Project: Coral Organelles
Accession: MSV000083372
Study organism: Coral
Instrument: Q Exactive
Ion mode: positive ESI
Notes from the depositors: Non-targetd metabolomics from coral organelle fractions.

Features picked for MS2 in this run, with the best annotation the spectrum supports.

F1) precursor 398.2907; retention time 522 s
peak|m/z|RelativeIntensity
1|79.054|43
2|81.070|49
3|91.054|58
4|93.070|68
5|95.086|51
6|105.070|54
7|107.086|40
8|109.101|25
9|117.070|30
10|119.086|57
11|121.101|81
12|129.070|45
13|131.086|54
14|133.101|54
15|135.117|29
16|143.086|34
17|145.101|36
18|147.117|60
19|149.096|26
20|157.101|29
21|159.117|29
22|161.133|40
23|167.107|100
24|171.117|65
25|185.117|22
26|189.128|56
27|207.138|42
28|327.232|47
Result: The ion is C22H40NO5+.

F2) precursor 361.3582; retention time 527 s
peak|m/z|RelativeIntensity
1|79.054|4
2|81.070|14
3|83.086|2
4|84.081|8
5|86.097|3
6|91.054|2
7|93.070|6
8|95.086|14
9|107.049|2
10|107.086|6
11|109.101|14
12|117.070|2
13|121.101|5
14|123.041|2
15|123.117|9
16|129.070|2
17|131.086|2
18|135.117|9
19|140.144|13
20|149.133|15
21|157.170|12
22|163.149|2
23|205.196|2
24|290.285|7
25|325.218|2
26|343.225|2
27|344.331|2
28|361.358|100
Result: Ion C24H45N2+, likely [M+H]+ of C24H44N2; structure open.
Structure candidates for C24H44N2 [M+H]+, most likely first: CC(C)=CCCC(C)=CCCC(C)=CCN(CC=C(C)C)CCCCN (in silico), p=21%; not listed, p=79%

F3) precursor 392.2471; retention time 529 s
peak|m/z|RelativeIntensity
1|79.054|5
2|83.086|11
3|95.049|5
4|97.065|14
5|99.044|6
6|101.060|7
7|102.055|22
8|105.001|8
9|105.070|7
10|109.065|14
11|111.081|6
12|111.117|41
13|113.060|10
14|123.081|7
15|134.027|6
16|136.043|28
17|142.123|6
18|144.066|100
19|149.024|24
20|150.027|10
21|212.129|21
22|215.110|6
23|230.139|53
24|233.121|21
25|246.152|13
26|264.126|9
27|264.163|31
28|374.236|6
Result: Best ion formula, uncertain: C19H38NO5S+.

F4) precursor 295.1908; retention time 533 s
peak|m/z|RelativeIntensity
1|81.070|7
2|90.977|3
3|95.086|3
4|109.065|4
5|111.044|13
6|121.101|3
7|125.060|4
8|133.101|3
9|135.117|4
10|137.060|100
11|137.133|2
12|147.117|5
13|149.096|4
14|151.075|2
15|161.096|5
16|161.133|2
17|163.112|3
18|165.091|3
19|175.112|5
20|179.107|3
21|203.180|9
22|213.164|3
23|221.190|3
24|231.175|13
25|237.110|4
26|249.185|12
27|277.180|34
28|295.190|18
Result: Peaks explained: 277.180 C17H25O3+, 231.175 C16H23O+, 137.060 C8H9O2+, 111.044 C6H7O2+. The ion is C17H27O4+.

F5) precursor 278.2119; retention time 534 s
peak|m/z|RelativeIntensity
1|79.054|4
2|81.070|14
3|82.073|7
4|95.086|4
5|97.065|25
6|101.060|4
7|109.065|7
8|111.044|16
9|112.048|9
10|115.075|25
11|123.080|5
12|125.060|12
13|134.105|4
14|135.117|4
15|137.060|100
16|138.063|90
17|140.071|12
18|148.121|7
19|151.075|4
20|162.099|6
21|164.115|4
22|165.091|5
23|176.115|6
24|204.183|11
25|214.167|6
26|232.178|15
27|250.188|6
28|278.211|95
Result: Peaks explained: 137.060 C8H9O2+, 115.075 C6H11O2+, 97.065 C6H9O+. The ion is C17H28NO2+.

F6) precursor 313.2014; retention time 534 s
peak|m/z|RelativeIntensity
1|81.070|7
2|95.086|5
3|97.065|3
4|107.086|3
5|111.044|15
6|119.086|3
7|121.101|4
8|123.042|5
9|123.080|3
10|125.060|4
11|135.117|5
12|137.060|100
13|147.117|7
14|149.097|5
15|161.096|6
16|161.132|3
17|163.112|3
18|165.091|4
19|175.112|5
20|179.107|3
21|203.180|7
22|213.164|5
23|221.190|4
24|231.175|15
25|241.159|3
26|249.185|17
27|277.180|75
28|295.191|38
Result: The ion is C17H29O5+.

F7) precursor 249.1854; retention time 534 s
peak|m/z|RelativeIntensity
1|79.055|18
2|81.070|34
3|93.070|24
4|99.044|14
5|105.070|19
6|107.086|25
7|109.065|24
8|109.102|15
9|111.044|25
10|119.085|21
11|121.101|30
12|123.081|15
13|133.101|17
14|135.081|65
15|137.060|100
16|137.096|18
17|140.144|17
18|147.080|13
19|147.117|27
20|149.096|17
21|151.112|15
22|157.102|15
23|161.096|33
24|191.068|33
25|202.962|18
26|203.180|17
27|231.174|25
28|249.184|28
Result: Main product ions: 137.060 C8H9O2+, 135.081 C9H11O+, 81.070 C6H9+. The ion is C16H25O2+. May be an in-source fragment of F6.

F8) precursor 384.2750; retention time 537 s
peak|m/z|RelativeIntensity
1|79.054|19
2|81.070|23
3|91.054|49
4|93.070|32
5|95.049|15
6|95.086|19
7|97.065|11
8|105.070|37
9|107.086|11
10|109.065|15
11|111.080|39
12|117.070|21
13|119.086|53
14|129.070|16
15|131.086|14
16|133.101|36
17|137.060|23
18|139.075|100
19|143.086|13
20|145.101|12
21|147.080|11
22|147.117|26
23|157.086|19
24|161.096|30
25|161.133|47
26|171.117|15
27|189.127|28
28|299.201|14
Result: Fragment formulas: 139.075 C8H11O2+, 119.086 C9H11+, 91.054 C7H7+. The ion is C21H38NO5+.

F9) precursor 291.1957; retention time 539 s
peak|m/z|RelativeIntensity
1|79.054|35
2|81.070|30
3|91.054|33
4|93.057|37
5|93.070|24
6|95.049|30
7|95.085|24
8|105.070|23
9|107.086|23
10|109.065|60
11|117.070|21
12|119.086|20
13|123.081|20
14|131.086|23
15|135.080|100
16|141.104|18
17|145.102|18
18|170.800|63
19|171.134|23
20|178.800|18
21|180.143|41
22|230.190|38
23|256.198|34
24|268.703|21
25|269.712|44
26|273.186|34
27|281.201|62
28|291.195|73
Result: The ion is C18H27O3+.

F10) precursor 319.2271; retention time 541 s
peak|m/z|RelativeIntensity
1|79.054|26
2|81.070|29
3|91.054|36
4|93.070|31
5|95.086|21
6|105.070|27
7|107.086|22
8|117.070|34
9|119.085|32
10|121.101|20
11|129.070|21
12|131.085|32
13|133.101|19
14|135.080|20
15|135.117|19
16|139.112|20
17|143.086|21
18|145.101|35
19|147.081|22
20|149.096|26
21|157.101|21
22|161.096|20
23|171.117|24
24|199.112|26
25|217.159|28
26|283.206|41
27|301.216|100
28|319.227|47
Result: The ion is C20H31O3+.

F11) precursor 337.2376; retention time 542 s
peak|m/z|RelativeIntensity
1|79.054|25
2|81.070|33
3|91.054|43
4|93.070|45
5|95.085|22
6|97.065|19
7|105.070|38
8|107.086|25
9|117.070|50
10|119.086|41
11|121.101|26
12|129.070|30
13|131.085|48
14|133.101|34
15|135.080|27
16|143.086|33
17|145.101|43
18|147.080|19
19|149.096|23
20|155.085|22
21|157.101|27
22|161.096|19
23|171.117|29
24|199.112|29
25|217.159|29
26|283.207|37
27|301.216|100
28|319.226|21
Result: Assigned ions: 301.216 C20H29O2+, 145.101 C11H13+, 131.085 C10H11+, 117.070 C9H9+, 93.070 C7H9+, 91.054 C7H7+. The ion is C20H33O4+.

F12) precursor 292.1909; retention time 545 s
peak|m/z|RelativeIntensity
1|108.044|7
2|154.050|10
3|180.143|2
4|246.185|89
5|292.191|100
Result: Fragments: 246.185 C16H24NO+, 154.050 C7H8NO3+. Ion C17H26NO3+, likely [M+H]+ of C17H25NO3; structure open.

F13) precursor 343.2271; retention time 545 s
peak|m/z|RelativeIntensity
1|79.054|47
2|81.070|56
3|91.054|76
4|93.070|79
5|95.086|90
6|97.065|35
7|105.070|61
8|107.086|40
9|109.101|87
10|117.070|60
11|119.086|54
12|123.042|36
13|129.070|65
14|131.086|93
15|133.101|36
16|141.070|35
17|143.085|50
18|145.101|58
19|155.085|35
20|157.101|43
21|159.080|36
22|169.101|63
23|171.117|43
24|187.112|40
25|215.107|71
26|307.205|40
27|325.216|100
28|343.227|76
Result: Main product ions: 325.216 C22H29O2+, 131.086 C10H11+, 95.086 C7H11+. The ion is C22H31O3+.

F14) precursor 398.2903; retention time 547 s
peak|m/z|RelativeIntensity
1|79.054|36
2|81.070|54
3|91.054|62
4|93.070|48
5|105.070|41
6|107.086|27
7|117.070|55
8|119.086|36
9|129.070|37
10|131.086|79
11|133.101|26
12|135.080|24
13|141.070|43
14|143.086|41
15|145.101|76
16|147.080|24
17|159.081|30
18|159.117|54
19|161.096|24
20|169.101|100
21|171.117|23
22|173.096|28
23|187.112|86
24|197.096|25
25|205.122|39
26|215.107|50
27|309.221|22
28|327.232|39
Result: The ion is C22H40NO5+.

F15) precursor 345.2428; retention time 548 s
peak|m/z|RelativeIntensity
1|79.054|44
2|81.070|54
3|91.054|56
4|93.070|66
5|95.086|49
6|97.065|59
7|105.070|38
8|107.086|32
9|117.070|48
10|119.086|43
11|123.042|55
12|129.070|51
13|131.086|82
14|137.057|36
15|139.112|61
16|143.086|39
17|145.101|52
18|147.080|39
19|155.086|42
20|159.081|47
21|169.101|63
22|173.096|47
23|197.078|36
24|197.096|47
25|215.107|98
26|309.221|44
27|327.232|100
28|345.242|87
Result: The ion is C22H33O3+.

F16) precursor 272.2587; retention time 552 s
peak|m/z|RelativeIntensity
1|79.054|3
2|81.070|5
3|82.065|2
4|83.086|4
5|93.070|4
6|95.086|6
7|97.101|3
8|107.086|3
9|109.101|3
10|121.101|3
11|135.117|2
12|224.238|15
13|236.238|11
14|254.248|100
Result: Ion C16H34NO2+, likely [M+H]+ of C16H33NO2; structure open.

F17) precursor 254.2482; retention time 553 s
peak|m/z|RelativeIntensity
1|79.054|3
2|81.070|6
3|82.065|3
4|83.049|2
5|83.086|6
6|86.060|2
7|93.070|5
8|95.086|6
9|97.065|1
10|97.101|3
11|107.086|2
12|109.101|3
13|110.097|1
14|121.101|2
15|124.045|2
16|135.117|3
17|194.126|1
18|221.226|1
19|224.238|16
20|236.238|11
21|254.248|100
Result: The ion is C16H32NO+.

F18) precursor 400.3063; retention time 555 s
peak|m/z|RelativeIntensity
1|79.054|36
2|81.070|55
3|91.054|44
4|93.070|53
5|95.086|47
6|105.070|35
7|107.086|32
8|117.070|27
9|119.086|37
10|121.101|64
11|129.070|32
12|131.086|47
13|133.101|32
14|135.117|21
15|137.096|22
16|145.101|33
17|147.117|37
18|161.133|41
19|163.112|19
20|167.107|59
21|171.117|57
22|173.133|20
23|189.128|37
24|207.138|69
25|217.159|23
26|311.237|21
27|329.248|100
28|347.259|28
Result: The ion is C22H42NO5+.

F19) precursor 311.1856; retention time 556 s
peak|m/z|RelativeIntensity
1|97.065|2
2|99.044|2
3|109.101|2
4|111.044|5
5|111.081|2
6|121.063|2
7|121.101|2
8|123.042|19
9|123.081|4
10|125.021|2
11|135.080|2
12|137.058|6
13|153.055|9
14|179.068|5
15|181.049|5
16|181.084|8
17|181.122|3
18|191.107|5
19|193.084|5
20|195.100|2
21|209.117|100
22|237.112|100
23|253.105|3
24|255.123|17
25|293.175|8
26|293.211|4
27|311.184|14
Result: Best ion formula, uncertain: C17H27O5+.

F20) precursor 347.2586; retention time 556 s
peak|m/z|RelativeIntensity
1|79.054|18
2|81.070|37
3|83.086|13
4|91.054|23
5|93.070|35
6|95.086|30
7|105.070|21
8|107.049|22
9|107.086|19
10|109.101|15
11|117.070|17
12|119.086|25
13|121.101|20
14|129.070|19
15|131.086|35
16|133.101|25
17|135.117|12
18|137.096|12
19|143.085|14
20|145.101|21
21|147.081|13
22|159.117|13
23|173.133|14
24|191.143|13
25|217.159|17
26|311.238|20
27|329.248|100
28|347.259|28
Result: Fragment formulas: 329.248 C22H33O2+, 131.086 C10H11+, 93.070 C7H9+, 81.070 C6H9+. The ion is C22H35O3+. Possibly an in-source product of F18.

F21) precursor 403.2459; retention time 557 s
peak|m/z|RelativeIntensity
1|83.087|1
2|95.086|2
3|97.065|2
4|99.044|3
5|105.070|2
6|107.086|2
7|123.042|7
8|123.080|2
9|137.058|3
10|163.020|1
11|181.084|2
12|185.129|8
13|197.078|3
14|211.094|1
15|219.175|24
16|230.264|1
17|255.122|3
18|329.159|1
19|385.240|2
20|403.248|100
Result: Peaks explained: 219.175 C15H23O+, 197.078 C8H14NaO4+, 181.084 C8H14NaO3+, 137.058 C6H10NaO2+, 123.042 C5H8NaO2+, 99.044 C5H7O2+. Ion C22H36NaO5+, likely [M+Na]+ of C22H36O5; structure open.
Structure candidates for C22H36O5 [M+Na]+, most likely first: Limaprost, CCCCC(C)CC(O)C=CC1C(O)CC(=O)C1CCCCC=CC(=O)O, p=48%; not listed, p=52%

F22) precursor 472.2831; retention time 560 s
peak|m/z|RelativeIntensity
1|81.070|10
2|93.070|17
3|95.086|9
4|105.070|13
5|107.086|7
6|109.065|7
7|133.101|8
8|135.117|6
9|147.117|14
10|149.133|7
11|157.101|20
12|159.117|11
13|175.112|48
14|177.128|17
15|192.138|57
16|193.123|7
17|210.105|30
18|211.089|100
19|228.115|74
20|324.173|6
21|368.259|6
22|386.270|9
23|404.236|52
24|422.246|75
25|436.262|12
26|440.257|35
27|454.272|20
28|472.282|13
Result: Formula C24H42NO6P ([M+H]+), rings plus double bonds: 5. No structure assigned.
